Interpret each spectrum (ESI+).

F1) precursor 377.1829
  120.0810	43 "C8H10N+"
  127.0868	100 "C6H11N2O+"
  128.0901	5
  155.0818	98 "C7H11N2O2+"
  169.1339	5 "C9H17N2O+"
  197.1288	5 "C10H17N2O2+"
  217.1339	4 "C13H17N2O+"
  223.1082	14 "C11H15N2O3+"
  233.1289	5 "C13H17N2O2+"
  245.1290	5 "C14H17N2O2+"
  274.1553	9 "C15H20N3O2+"
  279.1344	26 "C14H19N2O4+ (C4H6N2O lost)"
  302.1505	11 "C16H20N3O3+ (C2H5NO2 lost)"
  320.1611	11 "C16H22N3O4+ (C2H3NO lost)"
  359.1720	5 "C18H23N4O4+ (H2O lost)"
  377.1822	6 "C18H25N4O5+ (precursor)"
Assignment: Likely formula C18H24N4O5 ([M+H]+, ion C18H25N4O5+). Likely class: Polypeptides. Estimated probability 0.99. RT = 1.9 min.
Ranked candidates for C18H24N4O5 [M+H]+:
  NCC(=O)N1CCCC1C(=O)NC(Cc1ccccc1)C(=O)NCC(=O)O (in silico) (0.20)
  other (0.80)

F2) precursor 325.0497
  176.0167	9 "C9H6NOS+"
  204.0117	100 "C10H6NO2S+"
  205.0152	7
  222.0223	47 "C10H8NO3S+"
  268.0278	25 "C11H10NO5S+ (C2H3NO lost)"
  279.0438	19 "C12H11N2O4S+ (CH2O2 lost)"
  325.0494	29 "C13H13N2O6S+ (precursor)"
Assignment: Likely formula C13H12N2O6S ([M+H]+, ion C13H13N2O6S+). Likely class: Carboxylic acids and derivatives. Estimated probability 0.96. RT = 2.8 min

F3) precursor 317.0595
  195.0555	12 "C12H7N2O+"
  222.0792	10 "C14H10N2O+•"
  227.0641	19 "C13H11N2S+ (C2H2O4 lost)"
  253.0435	16 "C14H9N2OS+ (CH2O2 + H2O lost)"
  255.0591	100 "C14H11N2OS+ (CH2O3 lost)"
  256.0624	10
  299.0490	33 "C15H11N2O3S+ (H2O lost)"
  317.0596	27 "C15H13N2O4S+ (precursor)"
Assignment: Likely formula C15H12N2O4S ([M+H]+, ion C15H13N2O4S+). Estimated probability 0.98. RT = 3.9 min

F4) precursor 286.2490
  109.1014	1 "C8H13+"
  121.1013	1 "C9H13+"
  123.0804	1 "C8H11O+"
  208.2065	1 "C14H26N+ (CH6N2O2 lost)"
  209.1902	2 "C14H25O+ (CH7N3O lost)"
  226.2168	24 "C14H28NO+ (CH4N2O lost)"
  227.2009	4 "C14H27O2+ (CH5N3 lost)"
  227.2201	2
  245.1290	2
  265.2028	5
  265.7045	1
  268.2388	4 "C15H30N3O+ (H2O lost)"
  269.2226	1 "C15H29N2O2+ (NH3 lost)"
  286.2493	100 "C15H32N3O2+ (precursor)"
Assignment: Likely formula C15H31N3O2 ([M+H]+, ion C15H32N3O2+). Likely class: Fatty Acyls. Estimated probability 0.99. RT = 5.1 min.
Ranked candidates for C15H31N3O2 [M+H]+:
  14-(diaminomethylideneamino)tetradecanoic acid, NC(N)=NCCCCCCCCCCCCCC(=O)O (0.31)
  other (0.69)

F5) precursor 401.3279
  123.0806	2 "C8H11O+"
  192.1134	28 "C10H14N3O+"
  193.1167	1
  239.2052	8
  357.2906	2 "C23H37N2O+ (CH4N2 lost)"
  358.3224	11 "C23H40N3+ (HNCO lost)"
  359.3064	26 "C23H39N2O+ (CH2N2 lost)"
  360.3095	4
  384.2297	1
  401.3283	100 "C24H41N4O+ (precursor)"
Assignment: The ion is best explained as C24H41N4O+. RT = 5.3 min

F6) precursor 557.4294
  385.3220	4 "C25H41N2O+"
  427.3435	4 "C26H46NNaO2+•"
  498.3807	6 "C29H51N2NaO3+•"
  515.4066	2 "C31H56NaO4+ (CH2N2 lost)"
  540.4024	34 "C32H55NNaO4+ (NH3 lost)"
  541.4053	8
  557.4293	100 "C32H58N2NaO4+ (precursor)"
Assignment: Ion C32H58N2NaO4+; neutral C32H58N2O4, RDBE 5; structure open. RT = 5.6 min

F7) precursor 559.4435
  123.0806	1 "C8H11O+"
  253.2209	5
  253.7228	2
  387.3378	5 "C25H43N2O+"
  429.3598	3
  500.3956	4 "C29H53N2NaO3+•"
  501.3991	1
  517.4232	1 "C31H58NaO4+ (CH2N2 lost)"
  542.4185	28 "C32H57NNaO4+ (NH3 lost)"
  543.4213	7
  559.4452	100 "C32H60N2NaO4+ (precursor)"
Assignment: Ion C32H60N2NaO4+; neutral C32H60N2O4, RDBE 4; structure open. RT = 6.1 min

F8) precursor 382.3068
  124.0872	5 "C6H10N3+"
  140.0820	100 "C6H10N3O+"
  304.2632	4 "C20H34NO+ (CH6N2O2 lost)"
  322.2746	34 "C20H36NO2+ (CH4N2O lost)"
  323.2784	6
  346.2859	6 "C21H36N3O+ (2 H2O lost)"
  364.2965	20 "C21H38N3O2+ (H2O lost)"
  365.3010	4
  382.3071	42 "C21H40N3O3+ (precursor)"
Assignment: Ion formula C21H40N3O3+; adduct and structure open. Estimated probability 0.99. RT = 6.6 min

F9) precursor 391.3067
  114.0551	10 "C5H8NO2+"
  138.0663	100 "C6H8N3O+"
  155.0929	13 "C6H11N4O+"
  391.3066	19 "C22H39N4O2+ (precursor)"
Assignment: C22H39N4O2+ fits the precursor and fragments; [M+H]+ of C22H38N4O2. Structure not assigned. RT = 6.8 min

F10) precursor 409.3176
  113.0598	4 "C6H9O2+"
  113.0711	14 "C5H9N2O+"
  114.0551	12 "C5H8NO2+"
  123.0805	5 "C8H11O+"
  128.0820	57 "C5H10N3O+"
  138.0664	13 "C6H8N3O+"
  155.0929	15 "C6H11N4O+"
  156.0771	100 "C6H10N3O2+"
  173.1034	8 "C6H13N4O2+"
  174.0875	29 "C6H12N3O3+"
  252.2132	7
  409.3179	72 "C22H41N4O3+ (precursor)"
Assignment: Ion C22H41N4O3+; neutral C22H40N4O3, RDBE 5; structure open. RT = 7.1 min

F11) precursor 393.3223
  114.0552	8 "C5H8NO2+"
  138.0663	100 "C6H8N3O+"
  140.0820	4 "C6H10N3O+"
  155.0930	11 "C6H11N4O+"
  255.2798	4 "C16H35N2+"
  308.2951	27 "C20H38NO+ (C2H3N3O lost)"
  333.2919	6
  377.3281	11
  393.3227	95 "C22H41N4O2+ (precursor)"
Assignment: Ion formula C22H41N4O2+; adduct and structure open. Estimated probability 0.97. RT = 7.1 min

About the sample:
Species: Flavobacterium sp. GV069
Acquired on: Q Exactive
Strain: Flavobacterium sp. GV069
Extract: methanol-water (1:1)
Material: culture supernatant
Method: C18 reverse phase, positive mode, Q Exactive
Medium: R2A
Title: Populus trees 153 microbial isolates
